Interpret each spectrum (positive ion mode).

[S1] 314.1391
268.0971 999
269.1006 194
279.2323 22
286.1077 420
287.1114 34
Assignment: [M+H]+ of C18H19NO4: Coumarin 314, CCOC(=O)c1cc2cc3c4c(c2oc1=O)CCCN4CCC3. Estimated probability 0.94. RT = 343 s.
Assigned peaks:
- 286.1077 C16H16NO4+ loss of C2H4
- 268.0971 C16H14NO3+ loss of C2H6O
Candidates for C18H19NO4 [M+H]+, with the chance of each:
- 0.94 Coumarin 314, CCOC(=O)c1cc2cc3c4c(c2oc1=O)CCCN4CCC3
- 0.06 other

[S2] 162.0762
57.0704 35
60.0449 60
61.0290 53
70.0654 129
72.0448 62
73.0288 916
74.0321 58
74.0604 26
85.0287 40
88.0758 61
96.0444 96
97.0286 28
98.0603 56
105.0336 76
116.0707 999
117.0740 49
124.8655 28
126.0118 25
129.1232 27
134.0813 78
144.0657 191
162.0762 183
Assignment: The ion is C6H12NO4+. Estimated probability 1.00. RT = 343 s.
Assigned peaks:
- 162.0762 C6H12NO4+ (precursor)
- 144.0657 C6H10NO3+ loss of H2O
- 134.0813 C5H12NO3+ loss of CO
- 116.0707 C5H10NO2+ loss of CH2O2
- 98.0603 C5H8NO+ loss of CH2O2 + H2O
- 96.0444 C5H6NO+ loss of CH6O3
- 88.0758 C4H10NO+ loss of C2H2O3
- 85.0287 C4H5O2+ loss of C2H7NO2
- 73.0288 C3H5O2+ loss of C3H7NO2
- 72.0448 C3H6NO+ loss of C3H6O3
- 70.0654 C4H8N+ loss of C2H4O4
- 61.0290 C2H5O2+
- 60.0449 C2H6NO+

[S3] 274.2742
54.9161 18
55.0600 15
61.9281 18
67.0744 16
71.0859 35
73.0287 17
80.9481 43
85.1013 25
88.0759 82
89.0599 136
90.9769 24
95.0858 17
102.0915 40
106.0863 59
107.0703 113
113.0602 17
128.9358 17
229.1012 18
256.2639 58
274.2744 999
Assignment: The ion is C16H36NO2+. Class: Fatty Acyls. Estimated probability 0.99. RT = 347 s.
Assigned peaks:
- 274.2744 C16H36NO2+ (precursor)
- 256.2639 C16H34NO+ loss of H2O
- 95.0858 C7H11+
- 85.1013 C6H13+
- 73.0287 C3H5O2+
- 71.0859 C5H11+

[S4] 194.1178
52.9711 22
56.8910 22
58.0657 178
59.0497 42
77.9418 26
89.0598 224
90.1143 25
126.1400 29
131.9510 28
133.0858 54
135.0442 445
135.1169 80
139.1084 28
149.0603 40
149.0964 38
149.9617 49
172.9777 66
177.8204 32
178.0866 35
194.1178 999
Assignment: The ion is C11H16NO2+. Estimated probability 0.99. RT = 350 s.
Assigned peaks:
- 194.1178 C11H16NO2+ (precursor)
- 178.0866 C10H12NO2+ loss of CH4
- 149.0964 C10H13O+ loss of CH3NO
- 149.0603 C9H9O2+ loss of C2H7N
- 135.1169 C10H15+ loss of CHNO2
- 135.0442 C8H7O2+ loss of C3H9N
- 59.0497 C3H7O+
- 58.0657 C3H8N+
Candidates, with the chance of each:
- 0.22 (3-carboxyphenyl)methyl-trimethylazanium, C[N+](C)(C)Cc1cccc(C(=O)O)c1 as [M]+
- 0.17 (4-carboxyphenyl)methyl-trimethylazanium, C[N+](C)(C)Cc1ccc(C(=O)O)cc1 as [M]+
- 0.11 1,3-Benzodioxolylbutanamine, CCC(N)Cc1ccc2c(c1)OCO2 as [M+H]+
- 0.03 C[N+](C)(C)CC(=O)c1ccc(O)cc1 as [M]+ (in silico)
- 0.47 other

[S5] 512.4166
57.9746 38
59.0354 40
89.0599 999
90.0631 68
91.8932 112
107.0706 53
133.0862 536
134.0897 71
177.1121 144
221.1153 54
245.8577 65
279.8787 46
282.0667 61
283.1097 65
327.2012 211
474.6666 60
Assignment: Likely formula C26H54O8 ([M+NH4]+, ion C26H58NO8+). Class: Organooxygen compounds. Estimated probability 0.93. RT = 351 s.
Assigned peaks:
- 327.2012 C14H31O8+
- 177.1121 C8H17O4+
- 133.0862 C6H13O3+
- 107.0706 C4H11O3+
- 89.0599 C4H9O2+
Candidates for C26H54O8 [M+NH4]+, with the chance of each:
- 0.30 Dodecylheptaglycol, CCCCCCCCCCCCOCCOCCOCCOCCOCCOCCOCCO
- 0.05 CCCCCCCCCCC(C)OCCOCCOCCOCCOCCOCCOCCO (in silico)
- 0.65 other

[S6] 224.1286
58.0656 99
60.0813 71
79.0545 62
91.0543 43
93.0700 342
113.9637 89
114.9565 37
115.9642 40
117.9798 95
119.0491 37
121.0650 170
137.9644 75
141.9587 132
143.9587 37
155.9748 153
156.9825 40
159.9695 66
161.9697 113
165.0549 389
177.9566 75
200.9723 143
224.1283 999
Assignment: The ion is C12H18NO3+. Estimated probability 1.00. RT = 352 s.
Assigned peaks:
- 224.1283 C12H18NO3+ (precursor)
- 165.0549 C9H9O3+ loss of C3H9N
- 121.0650 C8H9O+
- 119.0491 C8H7O+
- 93.0700 C7H9+
- 91.0543 C7H7+
- 79.0545 C6H7+
- 60.0813 C3H10N+
- 58.0656 C3H8N+

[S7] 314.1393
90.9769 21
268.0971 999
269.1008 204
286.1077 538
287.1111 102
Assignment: [M+H]+ of C18H19NO4: Coumarin 314, CCOC(=O)c1cc2cc3c4c(c2oc1=O)CCCN4CCC3. Estimated probability 0.93. RT = 353 s.
Assigned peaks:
- 286.1077 C16H16NO4+ loss of C2H4
- 268.0971 C16H14NO3+ loss of C2H6O
Candidates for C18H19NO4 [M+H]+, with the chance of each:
- 0.93 Coumarin 314, CCOC(=O)c1cc2cc3c4c(c2oc1=O)CCCN4CCC3
- 0.07 other

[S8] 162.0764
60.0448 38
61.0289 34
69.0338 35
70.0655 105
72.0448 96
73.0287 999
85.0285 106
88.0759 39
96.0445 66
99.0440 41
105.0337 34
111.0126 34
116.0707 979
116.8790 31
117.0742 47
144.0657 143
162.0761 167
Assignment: The ion is C6H12NO4+. Class: Carboxylic acids and derivatives. Estimated probability 1.00. RT = 355 s.
Assigned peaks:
- 162.0761 C6H12NO4+ (precursor)
- 144.0657 C6H10NO3+ loss of H2O
- 116.0707 C5H10NO2+ loss of CH2O2
- 99.0440 C5H7O2+ loss of CH5NO2
- 96.0445 C5H6NO+ loss of CH6O3
- 85.0285 C4H5O2+ loss of C2H7NO2
- 73.0287 C3H5O2+ loss of C3H7NO2
- 72.0448 C3H6NO+ loss of C3H6O3
- 70.0655 C4H8N+ loss of C2H4O4

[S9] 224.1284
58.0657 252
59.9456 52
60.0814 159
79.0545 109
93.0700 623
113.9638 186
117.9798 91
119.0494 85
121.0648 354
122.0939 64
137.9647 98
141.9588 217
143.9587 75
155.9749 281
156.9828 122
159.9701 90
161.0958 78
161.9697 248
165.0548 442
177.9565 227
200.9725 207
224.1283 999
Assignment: The ion is C12H18NO3+. Estimated probability 0.95. RT = 362 s.
Assigned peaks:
- 224.1283 C12H18NO3+ (precursor)
- 165.0548 C9H9O3+ loss of C3H9N
- 161.0958 C11H13O+ loss of CH5NO2
- 121.0648 C8H9O+
- 119.0494 C8H7O+
- 93.0700 C7H9+
- 79.0545 C6H7+
- 60.0814 C3H10N+
- 58.0657 C3H8N+

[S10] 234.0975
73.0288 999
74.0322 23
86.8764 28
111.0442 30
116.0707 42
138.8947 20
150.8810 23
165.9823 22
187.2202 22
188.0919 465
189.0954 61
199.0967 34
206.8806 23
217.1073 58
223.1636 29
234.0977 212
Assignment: The ion is C9H16NO6+. Class: Carboxylic acids and derivatives. Estimated probability 0.99. RT = 362 s.
Assigned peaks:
- 234.0977 C9H16NO6+ (precursor)
- 188.0919 C8H14NO4+ loss of CH2O2
- 116.0707 C5H10NO2+
- 73.0288 C3H5O2+
Candidates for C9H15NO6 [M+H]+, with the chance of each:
- 0.42 2-[bis(2-formyloxyethyl)amino]ethyl formate, O=COCCN(CCOC=O)CCOC=O
- 0.05 3-[bis(2-formyloxyethyl)amino]propanoic acid, O=COCCN(CCOC=O)CCC(=O)O
- 0.04 3-[bis(2-carboxyethyl)amino]propanoic acid, O=C(O)CCN(CCC(=O)O)CCC(=O)O
- 0.49 other

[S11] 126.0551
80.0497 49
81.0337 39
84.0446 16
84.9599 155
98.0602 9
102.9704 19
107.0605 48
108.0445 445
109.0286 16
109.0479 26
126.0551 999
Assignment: Likely formula C6H7NO2 ([M+H]+, ion C6H8NO2+). Class: Phenols. Estimated probability 0.96. RT = 365 s.
Assigned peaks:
- 126.0551 C6H8NO2+ (precursor)
- 108.0445 C6H6NO+ loss of H2O
- 81.0337 C5H5O+ loss of CH3NO
- 80.0497 C5H6N+ loss of CH2O2
Candidates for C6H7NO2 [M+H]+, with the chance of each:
- 0.11 4-aminobenzene-1,3-diol, Nc1ccc(O)cc1O
- 0.11 4-Aminocatechol, Nc1ccc(O)c(O)c1
- 0.07 3-aminobenzene-1,2-diol, Nc1cccc(O)c1O
- 0.05 2-aminobenzene-1,3-diol, Nc1c(O)cccc1O
- 0.04 aminohydroquinone, Nc1cc(O)ccc1O
- 0.62 other

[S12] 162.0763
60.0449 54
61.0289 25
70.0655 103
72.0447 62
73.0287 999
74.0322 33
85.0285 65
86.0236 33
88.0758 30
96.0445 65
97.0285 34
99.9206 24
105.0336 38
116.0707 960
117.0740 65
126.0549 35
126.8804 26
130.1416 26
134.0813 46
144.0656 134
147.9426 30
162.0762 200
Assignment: The ion is C6H12NO4+. Class: Carboxylic acids and derivatives. Estimated probability 1.00. RT = 365 s.
Assigned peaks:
- 162.0762 C6H12NO4+ (precursor)
- 144.0656 C6H10NO3+ loss of H2O
- 134.0813 C5H12NO3+ loss of CO
- 116.0707 C5H10NO2+ loss of CH2O2
- 96.0445 C5H6NO+ loss of CH6O3
- 85.0285 C4H5O2+ loss of C2H7NO2
- 73.0287 C3H5O2+ loss of C3H7NO2
- 72.0447 C3H6NO+ loss of C3H6O3
- 70.0655 C4H8N+ loss of C2H4O4
- 60.0449 C2H6NO+

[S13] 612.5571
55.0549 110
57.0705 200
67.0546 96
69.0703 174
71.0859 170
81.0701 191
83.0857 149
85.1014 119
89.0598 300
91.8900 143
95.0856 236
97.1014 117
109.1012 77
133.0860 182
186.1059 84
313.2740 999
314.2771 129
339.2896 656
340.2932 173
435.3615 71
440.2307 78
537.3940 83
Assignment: Likely formula C37H70O5 ([M+NH4]+, ion C37H74NO5+). Class: Glycerolipids. Estimated probability 0.96. RT = 370 s.
Assigned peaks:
- 339.2896 C21H39O3+
- 313.2740 C19H37O3+
- 109.1012 C8H13+
- 97.1014 C7H13+
- 95.0856 C7H11+
- 85.1014 C6H13+
- 83.0857 C6H11+
- 81.0701 C6H9+
- 71.0859 C5H11+
- 69.0703 C5H9+
- 67.0546 C5H7+
- 57.0705 C4H9+
- 55.0549 C4H7+

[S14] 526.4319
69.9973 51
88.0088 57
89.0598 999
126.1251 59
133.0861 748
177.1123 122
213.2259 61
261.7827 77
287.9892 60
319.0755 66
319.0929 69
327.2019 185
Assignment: Likely formula C27H56O8 ([M+NH4]+, ion C27H60NO8+). Class: Organooxygen compounds. Estimated probability 0.96. RT = 371 s.
Assigned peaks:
- 327.2019 C14H31O8+
Candidates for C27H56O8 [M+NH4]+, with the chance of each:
- 0.19 CCCCCCCCCCCCCOCCOCCOCCOCCOCCOCCOCCO
- 0.10 CCCCCCCCCCCC(C)OCCOCCOCCOCCOCCOCCOCCO (in silico)
- 0.71 other

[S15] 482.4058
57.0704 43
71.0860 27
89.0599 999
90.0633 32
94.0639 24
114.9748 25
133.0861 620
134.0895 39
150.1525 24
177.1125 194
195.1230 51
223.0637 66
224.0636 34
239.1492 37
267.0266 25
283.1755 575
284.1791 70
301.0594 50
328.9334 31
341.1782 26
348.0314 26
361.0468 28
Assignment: Likely formula C25H52O7 ([M+NH4]+, ion C25H56NO7+). Class: Organooxygen compounds. Estimated probability 0.91. RT = 371 s.
Assigned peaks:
- 283.1755 C12H27O7+
- 195.1230 C8H19O5+
- 57.0704 C4H9+
Candidates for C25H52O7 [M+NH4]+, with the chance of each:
- 0.28 CCCCCCCCCCCCCOCCOCCOCCOCCOCCOCCO
- 0.06 CCCCCCCCCCCC(C)OCCOCCOCCOCCOCCOCCO (in silico)
- 0.66 other

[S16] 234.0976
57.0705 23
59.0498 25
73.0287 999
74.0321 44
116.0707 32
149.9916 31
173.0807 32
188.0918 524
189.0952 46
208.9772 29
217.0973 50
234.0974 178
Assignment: The ion is C9H16NO6+. Class: Carboxylic acids and derivatives. Estimated probability 0.99. RT = 373 s.
Assigned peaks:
- 234.0974 C9H16NO6+ (precursor)
- 188.0918 C8H14NO4+ loss of CH2O2
- 73.0287 C3H5O2+
Candidates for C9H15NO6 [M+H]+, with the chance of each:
- 0.42 2-[bis(2-formyloxyethyl)amino]ethyl formate, O=COCCN(CCOC=O)CCOC=O
- 0.05 3-[bis(2-formyloxyethyl)amino]propanoic acid, O=COCCN(CCOC=O)CCC(=O)O
- 0.04 3-[bis(2-carboxyethyl)amino]propanoic acid, O=C(O)CCN(CCC(=O)O)CCC(=O)O
- 0.49 other

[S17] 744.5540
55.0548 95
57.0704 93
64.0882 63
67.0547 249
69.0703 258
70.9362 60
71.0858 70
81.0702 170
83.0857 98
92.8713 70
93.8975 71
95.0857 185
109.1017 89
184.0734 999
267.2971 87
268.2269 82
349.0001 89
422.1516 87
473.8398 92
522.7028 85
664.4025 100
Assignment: The ion is C41H79NO8P+. Estimated probability 0.98. RT = 374 s.
Assigned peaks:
- 268.2269 C16H30NO2+
- 184.0734 C5H15NO4P+
- 109.1017 C8H13+
- 95.0857 C7H11+
- 83.0857 C6H11+
- 81.0702 C6H9+
- 71.0858 C5H11+
- 69.0703 C5H9+
- 67.0547 C5H7+
- 57.0704 C4H9+
- 55.0548 C4H7+

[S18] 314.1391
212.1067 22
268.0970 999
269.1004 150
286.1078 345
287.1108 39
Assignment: [M+H]+ of C18H19NO4: Coumarin 314, CCOC(=O)c1cc2cc3c4c(c2oc1=O)CCCN4CCC3. Class: Coumarins and derivatives. Estimated probability 0.93. RT = 375 s.
Assigned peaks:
- 286.1078 C16H16NO4+ loss of C2H4
- 268.0970 C16H14NO3+ loss of C2H6O
Candidates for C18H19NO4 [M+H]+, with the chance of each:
- 0.93 Coumarin 314, CCOC(=O)c1cc2cc3c4c(c2oc1=O)CCCN4CCC3
- 0.07 other

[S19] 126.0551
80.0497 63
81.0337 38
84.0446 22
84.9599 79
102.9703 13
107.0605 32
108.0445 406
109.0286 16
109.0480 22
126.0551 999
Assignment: Likely formula C6H7NO2 ([M+H]+, ion C6H8NO2+). Class: Phenols. Estimated probability 0.96. RT = 376 s.
Assigned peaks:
- 126.0551 C6H8NO2+ (precursor)
- 108.0445 C6H6NO+ loss of H2O
- 84.0446 C4H6NO+ loss of C2H2O
- 81.0337 C5H5O+ loss of CH3NO
- 80.0497 C5H6N+ loss of CH2O2
Candidates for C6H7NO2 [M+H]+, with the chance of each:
- 0.11 4-aminobenzene-1,3-diol, Nc1ccc(O)cc1O
- 0.11 4-Aminocatechol, Nc1ccc(O)c(O)c1
- 0.07 3-aminobenzene-1,2-diol, Nc1cccc(O)c1O
- 0.05 2-aminobenzene-1,3-diol, Nc1c(O)cccc1O
- 0.04 aminohydroquinone, Nc1cc(O)ccc1O
- 0.62 other

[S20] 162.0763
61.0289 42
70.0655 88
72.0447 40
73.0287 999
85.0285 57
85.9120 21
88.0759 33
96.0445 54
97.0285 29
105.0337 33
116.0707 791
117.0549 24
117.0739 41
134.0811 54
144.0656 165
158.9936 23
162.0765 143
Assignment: The ion is C6H12NO4+. Estimated probability 1.00. RT = 377 s.
Assigned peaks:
- 162.0765 C6H12NO4+ (precursor)
- 144.0656 C6H10NO3+ loss of H2O
- 134.0811 C5H12NO3+ loss of CO
- 116.0707 C5H10NO2+ loss of CH2O2
- 96.0445 C5H6NO+ loss of CH6O3
- 85.0285 C4H5O2+ loss of C2H7NO2
- 73.0287 C3H5O2+ loss of C3H7NO2
- 70.0655 C4H8N+ loss of C2H4O4
- 61.0289 C2H5O2+

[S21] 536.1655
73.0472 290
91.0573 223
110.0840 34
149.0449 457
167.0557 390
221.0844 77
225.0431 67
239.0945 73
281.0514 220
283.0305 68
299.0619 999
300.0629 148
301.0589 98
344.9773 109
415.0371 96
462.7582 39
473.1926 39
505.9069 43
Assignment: Unassigned. RT = 378 s

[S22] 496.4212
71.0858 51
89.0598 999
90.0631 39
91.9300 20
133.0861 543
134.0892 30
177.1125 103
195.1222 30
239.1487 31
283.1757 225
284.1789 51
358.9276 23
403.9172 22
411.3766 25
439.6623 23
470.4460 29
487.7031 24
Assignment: Likely formula C26H54O7 ([M+NH4]+, ion C26H58NO7+). Class: Organooxygen compounds. Estimated probability 0.90. RT = 380 s.
Assigned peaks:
- 283.1757 C12H27O7+
- 71.0858 C5H11+
Candidates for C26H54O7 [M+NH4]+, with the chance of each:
- 0.30 3,6,9,12,15,18-Hexaoxadotriacontan-1-ol, CCCCCCCCCCCCCCOCCOCCOCCOCCOCCOCCO
- 0.07 CCCCCCCCCCCCC(C)OCCOCCOCCOCCOCCOCCO (in silico)
- 0.63 other

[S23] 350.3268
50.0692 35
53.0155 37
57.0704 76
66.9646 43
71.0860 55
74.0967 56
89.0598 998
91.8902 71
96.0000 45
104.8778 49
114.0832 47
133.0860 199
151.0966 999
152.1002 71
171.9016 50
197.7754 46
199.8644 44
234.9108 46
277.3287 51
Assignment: Likely formula C19H40O4 ([M+NH4]+, ion C19H44NO4+). Class: Organooxygen compounds. Estimated probability 0.92. RT = 380 s.
Assigned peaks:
- 151.0966 C6H15O4+
- 71.0860 C5H11+
- 57.0704 C4H9+
Candidates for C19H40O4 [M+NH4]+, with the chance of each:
- 0.50 2-[2-(2-tridecoxyethoxy)ethoxy]ethanol, CCCCCCCCCCCCCOCCOCCOCCO
- 0.09 2-[2-(2-tridecan-2-yloxyethoxy)ethoxy]ethanol, CCCCCCCCCCCC(C)OCCOCCOCCO
- 0.41 other

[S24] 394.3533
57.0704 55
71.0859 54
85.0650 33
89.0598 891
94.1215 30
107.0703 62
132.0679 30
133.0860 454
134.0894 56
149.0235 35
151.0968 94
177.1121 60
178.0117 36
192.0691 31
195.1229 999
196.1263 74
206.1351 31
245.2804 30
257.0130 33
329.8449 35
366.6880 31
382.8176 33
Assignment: Likely formula C21H44O5 ([M+NH4]+, ion C21H48NO5+). Estimated probability 0.97. RT = 383 s.
Assigned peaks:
- 195.1229 C8H19O5+
- 151.0968 C6H15O4+
- 107.0703 C4H11O3+
- 71.0859 C5H11+
- 57.0704 C4H9+
Candidates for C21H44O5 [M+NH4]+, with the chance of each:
- 0.13 2-[2-[2-(2-tridecoxyethoxy)ethoxy]ethoxy]ethanol, CCCCCCCCCCCCCOCCOCCOCCOCCO
- 0.06 2-[2-[2-(2-tridecan-7-yloxyethoxy)ethoxy]ethoxy]ethanol, CCCCCCC(CCCCCC)OCCOCCOCCOCCO
- 0.04 CCCCCCCCCCCC(C)OCCOCCOCCOCCO (in silico)
- 0.77 other

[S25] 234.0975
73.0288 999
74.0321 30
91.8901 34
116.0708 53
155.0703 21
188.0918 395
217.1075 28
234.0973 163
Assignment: The ion is C9H16NO6+. Class: Carboxylic acids and derivatives. Estimated probability 0.99. RT = 384 s.
Assigned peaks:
- 234.0973 C9H16NO6+ (precursor)
- 188.0918 C8H14NO4+ loss of CH2O2
- 116.0708 C5H10NO2+
- 73.0288 C3H5O2+
Candidates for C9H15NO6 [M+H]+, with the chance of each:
- 0.42 2-[bis(2-formyloxyethyl)amino]ethyl formate, O=COCCN(CCOC=O)CCOC=O
- 0.05 3-[bis(2-formyloxyethyl)amino]propanoic acid, O=COCCN(CCOC=O)CCC(=O)O
- 0.04 3-[bis(2-carboxyethyl)amino]propanoic acid, O=C(O)CCN(CCC(=O)O)CCC(=O)O
- 0.49 other

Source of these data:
Mass spectrometer: Q Exactive
Method: pooled QC mix
Run type: pooled QC
